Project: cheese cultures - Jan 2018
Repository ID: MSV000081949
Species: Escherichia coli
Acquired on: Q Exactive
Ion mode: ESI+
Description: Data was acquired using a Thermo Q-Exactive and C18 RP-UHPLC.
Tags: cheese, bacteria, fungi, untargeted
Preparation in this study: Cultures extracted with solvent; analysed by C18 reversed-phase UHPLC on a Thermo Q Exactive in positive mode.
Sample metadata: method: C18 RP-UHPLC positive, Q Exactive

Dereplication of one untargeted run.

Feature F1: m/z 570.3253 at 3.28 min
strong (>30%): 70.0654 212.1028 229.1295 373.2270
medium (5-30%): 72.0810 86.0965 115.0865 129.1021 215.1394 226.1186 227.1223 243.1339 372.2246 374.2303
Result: Peaks explained: 229.1295 C9H17N4O3+, 226.1186 C10H16N3O3+, 215.1394 C10H19N2O3+, 212.1028 C9H14N3O3+, 72.0810 C4H10N+, 70.0654 C4H8N+. Likely formula C25H43N7O8 ([M+H]+, ion C25H44N7O8+). Class: Polypeptides.

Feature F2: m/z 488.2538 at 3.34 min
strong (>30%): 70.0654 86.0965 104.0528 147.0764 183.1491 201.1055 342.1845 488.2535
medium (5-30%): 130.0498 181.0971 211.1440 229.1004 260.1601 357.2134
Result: Likely formula C21H37N5O6S ([M+H]+, ion C21H38N5O6S+). Class: Polypeptides.
Ranked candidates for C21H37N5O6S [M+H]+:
  CCC(C)C(NC(=O)C1CCCN1C(=O)C(N)CCSC)C(=O)NC(CCC(N)=O)C(=O)O (in silico): 9%
  CSCCC(N)C(=O)N1CCCC1C(=O)NC(CC(C)C)C(=O)NC(CCC(N)=O)C(=O)O (in silico): 3%
  something else: 88%

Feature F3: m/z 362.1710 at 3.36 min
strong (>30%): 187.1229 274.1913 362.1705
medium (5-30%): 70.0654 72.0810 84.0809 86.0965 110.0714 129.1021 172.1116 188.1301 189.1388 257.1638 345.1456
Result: Tentative composition C18H24N3O5+.

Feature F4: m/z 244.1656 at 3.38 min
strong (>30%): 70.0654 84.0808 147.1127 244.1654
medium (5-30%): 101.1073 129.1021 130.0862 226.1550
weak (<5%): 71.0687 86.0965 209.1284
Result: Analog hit: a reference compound | CCCC=CC(=O)NC(CCCCN)C(=O)O | [M+H]+ | delta +0.9952 | +N -CH. Likely C11H21N3O3, observed as [M+H]+. The formula is firmer than the structure.

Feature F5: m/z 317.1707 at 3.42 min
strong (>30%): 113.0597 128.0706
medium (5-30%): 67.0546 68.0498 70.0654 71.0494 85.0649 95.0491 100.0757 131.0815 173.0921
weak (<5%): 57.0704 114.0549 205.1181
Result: Main product ions: 128.0706 C6H10NO2+, 113.0597 C6H9O2+. Likely formula C14H24N2O6 ([M+H]+, ion C14H25N2O6+). Class: Carboxylic acids and derivatives.
Ranked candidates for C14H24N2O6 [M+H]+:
  COC(=O)C(CCCN(O)C(=O)C=C(C)CCO)NC(C)=O (in silico): 17%
  CON(CCCC(NC(C)=O)C(=O)O)C(=O)C=C(C)CCO (in silico): 3%
  something else: 80%

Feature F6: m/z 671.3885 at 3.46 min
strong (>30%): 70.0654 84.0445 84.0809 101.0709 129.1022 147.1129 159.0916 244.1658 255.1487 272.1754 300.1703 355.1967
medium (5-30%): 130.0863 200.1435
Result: Main product ions: 272.1754 C16H22N3O+, 101.0709 C4H9N2O+. Likely formula C33H50N8O7 ([M+H]+, ion C33H51N8O7+). Class: Polypeptides.

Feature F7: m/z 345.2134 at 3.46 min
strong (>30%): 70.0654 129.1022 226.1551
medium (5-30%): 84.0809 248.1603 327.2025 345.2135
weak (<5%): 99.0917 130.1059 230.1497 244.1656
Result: Likely formula C15H28N4O5 ([M+H]+, ion C15H29N4O5+). Class: Polypeptides.
Ranked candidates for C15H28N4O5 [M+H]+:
  Pro-Lys-Thr, CC(O)C(NC(=O)C(CCCCN)NC(=O)C1CCCN1)C(=O)O: 46%
  something else: 54%

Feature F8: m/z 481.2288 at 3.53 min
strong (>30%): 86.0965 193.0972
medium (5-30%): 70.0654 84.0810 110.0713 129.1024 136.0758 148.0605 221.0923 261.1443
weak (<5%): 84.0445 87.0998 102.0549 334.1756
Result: Likely formula C22H32N4O8 ([M+H]+, ion C22H33N4O8+). Class: Polypeptides.
Ranked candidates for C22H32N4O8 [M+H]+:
  CC(C)CC(NC(=O)C(Cc1ccc(O)cc1)NC(=O)CN)C(=O)NC(CCC(=O)O)C(=O)O (in silico): 19%
  CCC(C)C(NC(=O)C(Cc1ccc(O)cc1)NC(=O)CN)C(=O)NC(CCC(=O)O)C(=O)O (in silico): 3%
  something else: 78%

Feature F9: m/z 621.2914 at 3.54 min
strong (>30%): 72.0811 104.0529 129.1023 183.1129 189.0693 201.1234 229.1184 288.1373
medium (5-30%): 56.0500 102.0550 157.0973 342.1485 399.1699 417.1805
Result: Main product ions: 229.1184 C10H17N2O4+, 201.1234 C9H17N2O3+, 183.1129 C9H15N2O2+, 129.1023 C6H13N2O+, 104.0529 C4H10NS+, 72.0811 C4H10N+. Likely formula C25H44N6O10S ([M+H]+, ion C25H45N6O10S+). Class: Carboxylic acids and derivatives.

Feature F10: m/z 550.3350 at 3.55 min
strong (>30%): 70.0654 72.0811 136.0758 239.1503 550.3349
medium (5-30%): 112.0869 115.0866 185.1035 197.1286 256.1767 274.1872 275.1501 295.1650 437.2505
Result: Likely formula C26H43N7O6 ([M+H]+, ion C26H44N7O6+). Class: Polypeptides.
Ranked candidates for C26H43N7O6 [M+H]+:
  CC(C)CC(NC(=O)C(Cc1ccc(O)cc1)NC(=O)C(CCCN=C(N)N)NC(=O)C(N)C(C)C)C(=O)O: 12%
  CCC(C)C(NC(=O)C(Cc1ccc(O)cc1)NC(=O)C(CCCNC(=N)N)NC(=O)C(N)C(C)C)C(=O)O (in silico): 3%
  something else: 85%

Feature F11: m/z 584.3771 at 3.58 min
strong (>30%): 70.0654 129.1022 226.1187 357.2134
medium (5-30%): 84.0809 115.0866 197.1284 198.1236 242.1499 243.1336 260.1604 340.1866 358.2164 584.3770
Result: Peaks explained: 357.2134 C16H29N4O5+, 226.1187 C10H16N3O3+, 129.1022 C6H13N2O+, 70.0654 C4H8N+. Likely formula C27H49N7O7 ([M+H]+, ion C27H50N7O7+).
Ranked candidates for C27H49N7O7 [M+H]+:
  CC(C)CC(NC(=O)C(CCC(N)=O)NC(=O)C1CCCN1C(=O)C(NC(=O)C(N)CCCCN)C(C)C)C(=O)O (in silico): 9%
  CCC(C)C(NC(=O)C(CCC(N)=O)NC(=O)C1CCCN1C(=O)C(NC(=O)C(N)CCCCN)C(C)C)C(=O)O (in silico): 3%
  something else: 88%

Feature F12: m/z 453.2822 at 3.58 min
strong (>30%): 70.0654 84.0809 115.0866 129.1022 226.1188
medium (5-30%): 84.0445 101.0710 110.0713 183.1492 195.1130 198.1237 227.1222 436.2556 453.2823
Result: Likely formula C21H36N6O5 ([M+H]+, ion C21H37N6O5+). Class: Carboxylic acids and derivatives.
Ranked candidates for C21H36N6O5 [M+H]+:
  CC(C)C1NC(=O)C(CCCCN)NC(=O)C(CCC(N)=O)NC(=O)C2CCCN2C1=O (in silico): 7%
  CC(C)C1NC(=O)C(CCC(N)=O)NC(=O)C2CCCN2C(=O)C(CCCCN)NC1=O (in silico): 4%
  something else: 89%

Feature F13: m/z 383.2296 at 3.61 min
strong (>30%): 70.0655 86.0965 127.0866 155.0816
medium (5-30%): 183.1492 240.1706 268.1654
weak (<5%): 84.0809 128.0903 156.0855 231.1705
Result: Likely formula C18H30N4O5 ([M+H]+, ion C18H31N4O5+). Class: Polypeptides.
Ranked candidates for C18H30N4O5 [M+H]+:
  CCC(C)C(NC(=O)C1CCCN1C(=O)CN)C(=O)N1CCCC1C(=O)O: 21%
  CC(C)CC(NC(=O)C1CCCN1C(=O)CN)C(=O)N1CCCC1C(=O)O (in silico): 8%
  something else: 71%

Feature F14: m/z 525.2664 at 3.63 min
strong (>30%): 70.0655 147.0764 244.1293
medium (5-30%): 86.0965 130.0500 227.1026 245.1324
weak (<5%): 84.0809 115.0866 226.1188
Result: Peaks explained: 244.1293 C10H18N3O4+, 227.1026 C10H15N2O4+, 147.0764 C5H11N2O3+, 130.0500 C5H8NO3+, 86.0965 C5H12N+, 70.0655 C4H8N+. Composition C23H37N6O8+; not identified further. Class: Polypeptides.

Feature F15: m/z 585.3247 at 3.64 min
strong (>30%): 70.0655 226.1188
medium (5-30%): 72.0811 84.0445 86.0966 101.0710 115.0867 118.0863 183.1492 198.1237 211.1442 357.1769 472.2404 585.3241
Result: Likely formula C26H44N6O9 ([M+H]+, ion C26H45N6O9+).

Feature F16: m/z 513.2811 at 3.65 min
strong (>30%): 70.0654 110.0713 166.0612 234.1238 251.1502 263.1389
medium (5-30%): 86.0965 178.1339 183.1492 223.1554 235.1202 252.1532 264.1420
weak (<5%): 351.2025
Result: Likely formula C26H36N6O5 ([M+H]+, ion C26H37N6O5+). Class: Polypeptides.
Ranked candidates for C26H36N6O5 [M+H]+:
  Angiotensin I/II (5-8), CCC(C)C(N)C(=O)NC(Cc1cnc[nH]1)C(=O)N1CCCC1C(=O)NC(Cc1ccccc1)C(=O)O: 34%
  CC(C)CC(N)C(=O)NC(Cc1cnc[nH]1)C(=O)N1CCCC1C(=O)NC(Cc1ccccc1)C(=O)O (in silico): 11%
  something else: 55%

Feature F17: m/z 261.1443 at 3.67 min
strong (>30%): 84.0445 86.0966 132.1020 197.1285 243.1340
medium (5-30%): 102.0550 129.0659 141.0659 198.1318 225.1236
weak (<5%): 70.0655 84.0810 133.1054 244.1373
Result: Likely formula C11H20N2O5 ([M+H]+, ion C11H21N2O5+). Class: Carboxylic acids and derivatives.
Ranked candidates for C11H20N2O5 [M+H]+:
  glutamylisoleucine, CCC(C)C(NC(=O)C(N)CCC(=O)O)C(=O)O: 25%
  Glu-Leu, CC(C)CC(NC(=O)C(N)CCC(=O)O)C(=O)O: 3%
  gamma-Glu-Ile, CCC(C)C(NC(=O)CCC(N)C(=O)O)C(=O)O: 3%
  something else: 69%

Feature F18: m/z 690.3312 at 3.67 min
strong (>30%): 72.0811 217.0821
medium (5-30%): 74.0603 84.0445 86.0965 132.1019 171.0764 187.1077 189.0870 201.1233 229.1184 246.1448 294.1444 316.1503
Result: Likely formula C28H47N7O13 ([M+H]+, ion C28H48N7O13+). Class: Carboxylic acids and derivatives.

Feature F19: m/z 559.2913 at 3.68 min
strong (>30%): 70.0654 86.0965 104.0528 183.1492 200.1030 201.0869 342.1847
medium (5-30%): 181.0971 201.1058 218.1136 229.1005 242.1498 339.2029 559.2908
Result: Likely formula C24H42N6O7S ([M+H]+, ion C24H43N6O7S+). Class: Polypeptides.
Ranked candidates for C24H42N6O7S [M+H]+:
  CCC(C)C(NC(=O)C1CCCN1C(=O)C(N)CCSC)C(=O)NC(CCC(N)=O)C(=O)NC(C)C(=O)O: 29%
  CSCCC(N)C(=O)N1CCCC1C(=O)NC(CC(C)C)C(=O)NC(CCC(N)=O)C(=O)NC(C)C(=O)O (in silico): 5%
  something else: 66%

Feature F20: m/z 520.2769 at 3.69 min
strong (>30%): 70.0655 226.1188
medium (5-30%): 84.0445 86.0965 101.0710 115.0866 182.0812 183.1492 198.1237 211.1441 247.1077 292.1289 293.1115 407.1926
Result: Likely formula C25H37N5O7 ([M+H]+, ion C25H38N5O7+).

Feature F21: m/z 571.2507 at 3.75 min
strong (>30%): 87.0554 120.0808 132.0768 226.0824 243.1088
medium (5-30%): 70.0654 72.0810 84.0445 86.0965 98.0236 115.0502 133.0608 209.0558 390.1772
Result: Assigned ions: 132.0768 C4H10N3O2+, 120.0808 C8H10N+. Likely formula C27H34N6O8 ([M+H]+, ion C27H35N6O8+). Class: Polypeptides.
Ranked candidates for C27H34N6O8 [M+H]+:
  NC(=O)CCC(NC(=O)C(N)CC(N)=O)C(=O)NC(Cc1ccccc1)C(=O)NC(Cc1ccc(O)cc1)C(=O)O (in silico): 22%
  something else: 78%

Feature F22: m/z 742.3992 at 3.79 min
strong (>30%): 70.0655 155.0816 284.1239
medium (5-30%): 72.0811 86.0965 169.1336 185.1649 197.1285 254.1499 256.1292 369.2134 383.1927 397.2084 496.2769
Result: Peaks explained: 284.1239 C12H18N3O5+, 155.0816 C7H11N2O2+, 70.0655 C4H8N+. Likely formula C33H55N7O12 ([M+H]+, ion C33H56N7O12+).
Ranked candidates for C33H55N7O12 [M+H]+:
  CCC(C)C(NC(=O)C(CCC(=O)O)NC(=O)CNC(=O)C1CCCN1C(=O)C(N)C(C)C)C(=O)NC(C(=O)NC(CCC(=O)O)C(=O)O)C(C)C: 43%
  CC(C)CC(NC(=O)C(CCC(=O)O)NC(=O)CNC(=O)C1CCCN1C(=O)C(N)C(C)C)C(=O)NC(C(=O)NC(CCC(=O)O)C(=O)O)C(C)C (in silico): 3%
  something else: 54%

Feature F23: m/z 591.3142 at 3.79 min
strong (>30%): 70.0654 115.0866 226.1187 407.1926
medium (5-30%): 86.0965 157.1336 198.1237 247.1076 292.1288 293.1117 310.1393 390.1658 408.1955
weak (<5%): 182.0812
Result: Assigned ions: 407.1926 C19H27N4O6+, 292.1288 C14H18N3O4+, 226.1187 C10H16N3O3+, 198.1237 C9H16N3O2+, 115.0866 C5H11N2O+, 70.0654 C4H8N+. Likely formula C28H42N6O8 ([M+H]+, ion C28H43N6O8+). Class: Polypeptides.
Ranked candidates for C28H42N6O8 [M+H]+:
  CCC(C)C(NC(=O)C(C)N)C(=O)N1CCCC1C(=O)NC(CCC(N)=O)C(=O)NC(Cc1ccc(O)cc1)C(=O)O (in silico): 9%
  CC(C)CC(NC(=O)C(C)N)C(=O)N1CCCC1C(=O)NC(CCC(N)=O)C(=O)NC(Cc1ccc(O)cc1)C(=O)O (in silico): 3%
  something else: 88%

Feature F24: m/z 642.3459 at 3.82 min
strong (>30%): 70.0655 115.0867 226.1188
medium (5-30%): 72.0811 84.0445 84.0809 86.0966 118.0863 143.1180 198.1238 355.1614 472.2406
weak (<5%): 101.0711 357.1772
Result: Main product ions: 472.2406 C20H34N5O8+, 226.1188 C10H16N3O3+, 115.0867 C5H11N2O+, 70.0655 C4H8N+. Likely formula C28H47N7O10 ([M+H]+, ion C28H48N7O10+).

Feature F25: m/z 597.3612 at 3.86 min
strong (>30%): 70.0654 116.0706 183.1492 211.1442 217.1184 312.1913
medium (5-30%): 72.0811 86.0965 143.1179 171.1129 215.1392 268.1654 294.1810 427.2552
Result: Likely formula C28H48N6O8 ([M+H]+, ion C28H49N6O8+). Class: Polypeptides.

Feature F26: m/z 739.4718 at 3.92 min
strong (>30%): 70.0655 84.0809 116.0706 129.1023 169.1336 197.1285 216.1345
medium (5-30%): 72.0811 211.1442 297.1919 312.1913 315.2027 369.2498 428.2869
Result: Fragment formulas: 216.1345 C9H18N3O3+, 197.1285 C10H17N2O2+, 169.1336 C9H17N2O+, 129.1023 C6H13N2O+, 84.0809 C5H10N+, 70.0655 C4H8N+. Likely formula C35H62N8O9 ([M+H]+, ion C35H63N8O9+). Class: Polypeptides.

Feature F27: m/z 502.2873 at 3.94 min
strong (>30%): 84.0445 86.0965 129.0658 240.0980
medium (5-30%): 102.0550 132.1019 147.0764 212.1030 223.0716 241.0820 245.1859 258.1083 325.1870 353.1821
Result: Fragments: 258.1083 C10H16N3O5+, 240.0980 C10H14N3O4+, 129.0658 C5H9N2O2+, 102.0550 C4H8NO2+, 86.0965 C5H12N+, 84.0445 C4H6NO+. Likely formula C22H39N5O8 ([M+H]+, ion C22H40N5O8+).

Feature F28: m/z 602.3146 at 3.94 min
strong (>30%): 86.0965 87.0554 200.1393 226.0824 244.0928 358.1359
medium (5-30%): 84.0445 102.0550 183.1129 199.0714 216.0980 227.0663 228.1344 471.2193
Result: Peaks explained: 244.0928 C9H14N3O5+, 87.0554 C3H7N2O+. Likely formula C25H43N7O10 ([M+H]+, ion C25H44N7O10+).

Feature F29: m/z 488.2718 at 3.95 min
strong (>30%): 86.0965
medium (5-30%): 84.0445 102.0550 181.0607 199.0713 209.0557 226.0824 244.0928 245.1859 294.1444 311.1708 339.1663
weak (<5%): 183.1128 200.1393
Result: Likely formula C21H37N5O8 ([M+H]+, ion C21H38N5O8+). Class: Polypeptides.

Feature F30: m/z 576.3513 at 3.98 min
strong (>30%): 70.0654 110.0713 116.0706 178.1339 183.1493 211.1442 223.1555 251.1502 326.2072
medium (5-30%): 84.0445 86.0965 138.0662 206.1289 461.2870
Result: Likely formula C28H45N7O6 ([M+H]+, ion C28H46N7O6+). Class: Polypeptides.
Ranked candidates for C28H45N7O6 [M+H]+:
  CC(C)CC(NC(=O)C1CCCN1C(=O)C(CC(C)C)NC(=O)C(N)Cc1cnc[nH]1)C(=O)N1CCCC1C(=O)O: 30%
  CC(C)CC(N)C(=O)NC(Cc1cnc[nH]1)C(=O)N1CCCC1C(=O)NC(CC(C)C)C(=O)N1CCCC1C(=O)O (in silico): 4%
  something else: 66%
